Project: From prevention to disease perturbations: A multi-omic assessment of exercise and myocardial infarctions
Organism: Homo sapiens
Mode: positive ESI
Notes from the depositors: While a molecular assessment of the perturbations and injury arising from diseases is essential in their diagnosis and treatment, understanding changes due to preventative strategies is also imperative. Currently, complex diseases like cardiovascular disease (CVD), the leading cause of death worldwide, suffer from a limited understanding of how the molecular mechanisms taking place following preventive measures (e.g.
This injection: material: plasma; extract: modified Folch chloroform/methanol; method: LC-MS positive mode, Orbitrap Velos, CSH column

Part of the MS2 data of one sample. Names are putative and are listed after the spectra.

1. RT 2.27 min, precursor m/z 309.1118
MAIN PEAKS (>25%) at m/z 163.039 [C9H7O3+ loss of C10H10O]; 251.070 [C16H11O3+ loss of C3H6O].
OTHER PEAKS (<25%) at m/z 147.081 [C10H11O+ loss of C9H6O3]; 309.112 [precursor]; 291.102 [C19H15O3+ loss of H2O]; 114.066.
2. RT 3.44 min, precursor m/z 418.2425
MAIN PEAKS (>25%) at m/z 201.112 [C10H17O4+]; 119.085 [C9H11+]; 120.089; 129.054 [C6H9O3+].
OTHER PEAKS (<25%) at m/z 183.101 [C10H15O3+]; 401.216 [C20H33O8+ loss of NH3]; 111.044 [C6H7O2+]; 362.157; 121.092; 329.159 [C16H25O7+ loss of C4H11NO]; 255.159 [C14H23O4+ loss of C6H13NO4]; 101.059 [C5H9O2+]; 311.149; 147.064.
3. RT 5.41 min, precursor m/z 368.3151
MAIN PEAKS (>25%) at m/z 333.278 [C22H37O2+ loss of H2O + NH3]; 351.289 [C22H39O3+ loss of NH3]; 350.279.
OTHER PEAKS (<25%) at m/z 315.268 [C22H35O+ loss of 2 H2O + NH3]; 305.282 [C21H37O+ loss of CH5NO2]; 109.101; 95.085; 332.266; 141.127; 135.117; 121.101; 123.117; 322.305; 149.132; 221.189; 207.174; 163.148; 226.180; 211.169; 225.185; 249.186.
4. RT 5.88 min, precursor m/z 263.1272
MAIN PEAKS (>25%) at m/z 263.128 [precursor]; 133.065 [C9H9O+ loss of C6H10O3]; 135.080 [C9H11O+ loss of C6H8O3].
OTHER PEAKS (<25%) at m/z 245.227; 129.055 [C6H9O3+ loss of C9H10O]; 95.049 [C6H7O+ loss of C9H12O3]; 119.086 [C9H11+ loss of C6H8O4]; 111.044 [C6H7O2+ loss of C9H12O2]; 113.060 [C6H9O2+ loss of C9H10O2]; 107.085 [C8H11+ loss of C7H8O4]; 109.101 [C8H13+ loss of C7H6O4]; 95.085 [C7H11+ loss of C8H8O4]; 121.101 [C9H13+ loss of C6H6O4]; 123.117 [C9H15+ loss of C6H4O4]; 104.992; 99.044 [C5H7O2+ loss of C10H12O2]; 161.133 [C12H17+ loss of C3H2O4]; 147.117 [C11H15+ loss of C4H4O4]; 135.117 [C10H15+ loss of C5H4O4]; 149.133 [C11H17+ loss of C4H2O4]; 175.148 [C13H19+ loss of C2O4]; 133.101; 165.164; 163.148; 137.132; 151.112; 151.075; 189.165.
5. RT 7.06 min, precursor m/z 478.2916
MAIN PEAKS (>25%) at m/z 337.274 [C21H37O3+ loss of C2H8NO4P]; 419.255 [C21H40O6P+ loss of C2H5NO].
OTHER PEAKS (<25%) at m/z 163.015 [C5H8O4P+]; 125.000; 306.279 [C20H36NO+ loss of C3H9O6P]; 181.026 [C5H10O5P+]; 263.237; 184.074; 104.107; 95.085; 155.010; 109.101.
6. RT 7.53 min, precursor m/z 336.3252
MAIN PEAKS (>25%) at m/z 319.299 [C22H39O+ loss of NH3]; 336.326 [precursor]; 301.289 [C22H37+ loss of H2O + NH3].
OTHER PEAKS (<25%) at m/z 95.085 [C7H11+]; 109.101 [C8H13+]; 123.117 [C9H15+]; 97.101 [C7H13+]; 135.117 [C10H15+]; 121.101 [C9H13+]; 114.091 [C6H12NO+]; 128.107 [C7H14NO+]; 149.132 [C11H17+ loss of C11H25NO]; 111.117 [C8H15+]; 137.132 [C10H17+ loss of C12H25NO]; 142.123 [C8H16NO+ loss of C14H26]; 133.101 [C10H13+]; 175.148 [C13H19+ loss of C9H23NO]; 147.117 [C11H15+ loss of C11H27NO]; 161.132 [C12H17+ loss of C10H25NO]; 156.138 [C9H18NO+ loss of C13H24]; 240.232 [C15H30NO+ loss of C7H12]; 163.148 [C12H19+ loss of C10H23NO]; 235.242 [C17H31+ loss of C5H11NO]; 170.154 [C10H20NO+ loss of C12H22]; 189.164; 221.226 [C16H29+ loss of C6H13NO]; 151.148 [C11H19+ loss of C11H23NO]; 184.170 [C11H22NO+ loss of C11H20].
7. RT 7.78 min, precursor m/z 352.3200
MAIN PEAKS (>25%) at m/z 335.294 [C22H39O2+ loss of NH3]; 95.085 [C7H11+].
OTHER PEAKS (<25%) at m/z 317.284 [C22H37O+ loss of H2O + NH3]; 109.101 [C8H13+]; 123.117 [C9H15+]; 307.299 [C21H39O+ loss of CH3NO]; 137.133 [C10H17+]; 352.321 [precursor]; 141.127 [C9H17O+]; 121.101 [C9H13+]; 299.273 [C22H35+ loss of 2 H2O + NH3]; 97.101 [C7H13+]; 161.133 [C12H17+ loss of C10H25NO2]; 135.117 [C10H15+]; 195.174 [C13H23O+ loss of C9H19NO]; 149.133 [C11H17+]; 251.201 [C16H27O2+ loss of C6H15N]; 151.148 [C11H19+]; 237.185 [C15H25O2+ loss of C7H17N]; 173.133; 187.148; 163.148; 289.289; 223.169; 209.154; 195.138; 179.143; 165.164.
8. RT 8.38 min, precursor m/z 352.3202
MAIN PEAKS (>25%) at m/z 335.294 [C22H39O2+ loss of NH3]; 317.284 [C22H37O+ loss of H2O + NH3].
OTHER PEAKS (<25%) at m/z 95.085 [C7H11+]; 307.299 [C21H39O+ loss of CH3NO]; 109.101 [C8H13+]; 123.117 [C9H15+]; 149.132 [C11H17+]; 137.133 [C10H17+]; 135.117 [C10H15+]; 167.143 [C11H19O+ loss of C11H23NO]; 121.101 [C9H13+]; 299.273 [C22H35+ loss of 2 H2O + NH3]; 97.101 [C7H13+]; 195.138 [C12H19O2+ loss of C10H23N]; 173.133 [C13H17+ loss of C9H25NO2]; 209.154 [C13H21O2+ loss of C9H21N]; 223.169 [C14H23O2+ loss of C8H19N]; 289.289 [C21H37+ loss of CH5NO2]; 195.174 [C13H23O+ loss of C9H19NO]; 161.132; 151.148; 212.165; 187.148; 171.120; 159.117; 177.127; 181.122; 237.185.
9. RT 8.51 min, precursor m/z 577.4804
MAIN PEAKS (>25%) at m/z 577.482 [precursor]; 559.471 [C36H63O4+ loss of H2O]; 541.461 [C36H61O3+ loss of 2 H2O].
OTHER PEAKS (<25%) at m/z 279.232 [C18H31O2+]; 523.450 [C36H59O2+ loss of 3 H2O]; 139.112 [C9H15O+]; 433.367 [C28H49O3+ loss of C8H16O2]; 185.117 [C10H17O3+]; 391.357 [C26H47O2+ loss of C10H18O3]; 125.096 [C8H13O+]; 121.101 [C9H13+]; 95.085 [C7H11+]; 171.102 [C9H15O3+]; 97.101 [C7H13+]; 513.466 [C35H61O2+ loss of CH2O2 + H2O]; 375.362 [C26H47O+]; 263.237 [C18H31O+]; 109.101 [C8H13+]; 415.356 [C28H47O2+ loss of C8H18O3]; 429.372 [C29H49O2+ loss of C7H16O3]; 123.117 [C9H15+]; 295.226 [C18H31O3+]; 401.342 [C27H45O2+ loss of C9H20O3]; 289.253 [C20H33O+]; 357.352 [C26H45+]; 277.216 [C18H29O2+]; 137.132; 135.117.
10. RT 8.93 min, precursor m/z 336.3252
MAIN PEAKS (>25%) at m/z 319.299 [C22H39O+ loss of NH3]; 336.326 [precursor]; 301.289 [C22H37+ loss of H2O + NH3].
OTHER PEAKS (<25%) at m/z 109.101 [C8H13+]; 95.085 [C7H11+]; 123.117 [C9H15+]; 97.101 [C7H13+]; 135.117 [C10H15+]; 121.101 [C9H13+]; 128.107 [C7H14NO+]; 114.091 [C6H12NO+]; 161.132 [C12H17+ loss of C10H25NO]; 137.133 [C10H17+ loss of C12H25NO]; 149.133 [C11H17+ loss of C11H25NO]; 175.148 [C13H19+ loss of C9H23NO]; 111.117 [C8H15+]; 142.123 [C8H16NO+ loss of C14H26]; 147.117 [C11H15+ loss of C11H27NO]; 133.101 [C10H13+]; 156.138 [C9H18NO+ loss of C13H24]; 163.148 [C12H19+ loss of C10H23NO]; 240.232 [C15H30NO+ loss of C7H12]; 170.154 [C10H20NO+ loss of C12H22]; 189.164; 219.211 [C16H27+ loss of C6H15NO]; 235.242 [C17H31+ loss of C5H11NO]; 205.195 [C15H25+ loss of C7H17NO]; 184.169 [C11H22NO+ loss of C11H20].
11. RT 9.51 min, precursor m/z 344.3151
MAIN PEAKS (>25%) at m/z 344.317 [precursor]; 270.279 [C17H36NO+ loss of C3H6O2]; 288.289 [C17H38NO2+ loss of C3H4O].
OTHER PEAKS (<25%) at m/z 101.059 [C5H9O2+]; 244.263.
12. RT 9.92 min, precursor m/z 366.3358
MAIN PEAKS (>25%) at m/z 366.336 [precursor]; 334.310 [C22H40NO+ loss of CH4O].
OTHER PEAKS (<25%) at m/z 317.284 [C22H37O+ loss of CH7NO]; 180.175 [C12H22N+ loss of C11H22O2]; 208.170 [C13H22NO+ loss of C10H22O]; 95.085 [C7H11+]; 109.101 [C8H13+]; 141.127 [C9H17O+]; 123.117 [C9H15+]; 316.300 [C22H38N+ loss of CH6O2]; 349.309 [C23H41O2+ loss of NH3]; 236.201 [C15H26NO+ loss of C8H18O]; 226.180 [C13H24NO2+ loss of C10H20]; 268.227 [C16H30NO2+ loss of C7H14]; 183.174 [C12H23O+ loss of C11H21NO]; 135.117 [C10H15+]; 121.101; 137.132; 163.148; 169.159; 320.295; 97.101; 151.148; 149.132; 166.159; 107.085; 138.128; 190.159.
13. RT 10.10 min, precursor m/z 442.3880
MAIN PEAKS (>25%) at m/z 442.389 [precursor]; 270.279 [C17H36NO+ loss of C9H16O3].
OTHER PEAKS (<25%) at m/z 199.133 [C11H19O3+]; 99.044; 109.101; 288.289; 271.283; 424.376.
14. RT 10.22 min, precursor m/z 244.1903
MAIN PEAKS (>25%) at m/z 163.148 [C12H19+ loss of CH7NO3]; 181.159 [C12H21O+ loss of CH5NO2]; 227.164 [C13H23O3+ loss of NH3].
OTHER PEAKS (<25%) at m/z 97.101 [C7H13+ loss of C6H13NO3]; 121.101 [C9H13+ loss of C4H13NO3]; 198.185 [C12H24NO+ loss of CH2O2]; 107.085 [C8H11+ loss of C5H15NO3]; 244.191 [precursor]; 95.085 [C7H11+ loss of C6H15NO3]; 111.080 [C7H11O+ loss of C6H15NO2]; 111.117 [C8H15+ loss of C5H11NO3]; 125.096 [C8H13O+ loss of C5H13NO2]; 97.065; 123.117; 135.117; 109.101; 93.070; 209.153; 139.112; 99.080; 114.091.
15. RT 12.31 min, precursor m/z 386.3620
MAIN PEAKS (>25%) at m/z 386.363 [precursor]; 270.279 [C17H36NO+ loss of C6H12O2]; 143.107 [C8H15O2+].
OTHER PEAKS (<25%) at m/z 288.289.
16. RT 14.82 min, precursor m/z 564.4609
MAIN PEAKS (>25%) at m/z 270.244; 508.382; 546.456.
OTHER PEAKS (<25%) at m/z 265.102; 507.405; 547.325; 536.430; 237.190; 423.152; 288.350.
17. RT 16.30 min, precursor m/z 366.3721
MAIN PEAKS (>25%) at m/z 366.373 [precursor]; 349.346 [C24H45O+ loss of NH3]; 331.336 [C24H43+ loss of H2O + NH3].
OTHER PEAKS (<25%) at m/z 97.101 [C7H13+]; 135.117 [C10H15+]; 111.117 [C8H15+]; 149.132 [C11H17+]; 114.091 [C6H12NO+]; 95.085 [C7H11+]; 128.107 [C7H14NO+]; 109.101 [C8H13+]; 163.148 [C12H19+]; 142.123 [C8H16NO+]; 123.117 [C9H15+]; 121.101 [C9H13+]; 156.138 [C9H18NO+]; 170.154 [C10H20NO+ loss of C14H28]; 100.075 [C5H10NO+]; 125.096 [C8H13O+]; 177.164 [C13H21+ loss of C11H27NO]; 139.112 [C9H15O+]; 184.169 [C11H22NO+ loss of C13H26]; 212.201 [C13H26NO+ loss of C11H22]; 198.185 [C12H24NO+ loss of C12H24]; 111.080 [C7H11O+]; 268.263 [C17H34NO+ loss of C7H14]; 125.132 [C9H17+]; 226.216 [C14H28NO+ loss of C10H20].
18. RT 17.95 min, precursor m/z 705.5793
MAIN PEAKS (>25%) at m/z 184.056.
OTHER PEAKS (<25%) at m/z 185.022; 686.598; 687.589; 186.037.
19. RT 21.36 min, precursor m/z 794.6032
MAIN PEAKS (>25%) at m/z 184.073 [C5H15NO4P+]; 735.508.
OTHER PEAKS (<25%) at m/z 734.527; 526.275; 508.359.
20. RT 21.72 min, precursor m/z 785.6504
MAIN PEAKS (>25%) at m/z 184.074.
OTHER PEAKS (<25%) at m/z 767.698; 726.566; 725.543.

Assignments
1 (309.1118): Likely formula C19H16O4 ([M+H]+, ion C19H17O4+). Class: Coumarins and derivatives. (p = 1.00)
2 (418.2425): Composition C20H36NO8+; not identified further. (p = 1.00)
3 (368.3151): Likely formula C22H38O3 ([M+NH4]+, ion C22H42NO3+).
Chance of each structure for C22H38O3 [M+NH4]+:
3,4-Dimethyl-5-pentyl-2-furanundecanoic acid, CCCCCc1oc(CCCCCCCCCCC(=O)O)c(C)c1C, p=0.21
11-(5-heptylfuran-2-yl)undecanoic acid, CCCCCCCc1ccc(CCCCCCCCCCC(=O)O)o1, p=0.03
11-(5-hexyl-4-methylfuran-2-yl)undecanoic acid, CCCCCCc1oc(CCCCCCCCCCC(=O)O)cc1C, p=0.03
not listed, p=0.73
4 (263.1272): Composition C15H19O4+; not identified further.
5 (478.2916): Lipid: LPE 18:2 (C23H44NO7P, [M+H]+). Double-bond position and branching are not determined.
6 (336.3252): Composition C22H42NO+; not identified further. (p = 0.99)
7 (352.3200): Composition C22H42NO2+; not identified further.
8 (352.3202): Composition C22H42NO2+; not identified further.
9 (577.4804): Composition C36H65O5+; not identified further. (p = 0.98)
10 (336.3252): Composition C22H42NO+; not identified further.
11 (344.3151): Composition C20H42NO3+; not identified further. (p = 0.99)
12 (366.3358): Composition C23H44NO2+; not identified further.
13 (442.3880): Ion formula probably C26H52NO4+. (p = 0.86)
14 (244.1903): Composition C13H26NO3+; not identified further.
15 (386.3620): Composition C23H48NO3+; not identified further. (p = 0.95)
16 (564.4609): Unassigned.
17 (366.3721): Likely formula C24H47NO ([M+H]+, ion C24H48NO+). Class: Fatty Acyls. (p = 0.98)
18 (705.5793): Unassigned.
19 (794.6032): [M+H]+ of PC O-38:5, C46H84NO7P (rule-based lipid annotation). Sum composition; the individual chains are not resolved.
20 (785.6504): sphingomyelin; SM 40:2;O2; C45H89N2O6P; [M+H]+. Sum composition; the individual chains are not resolved.
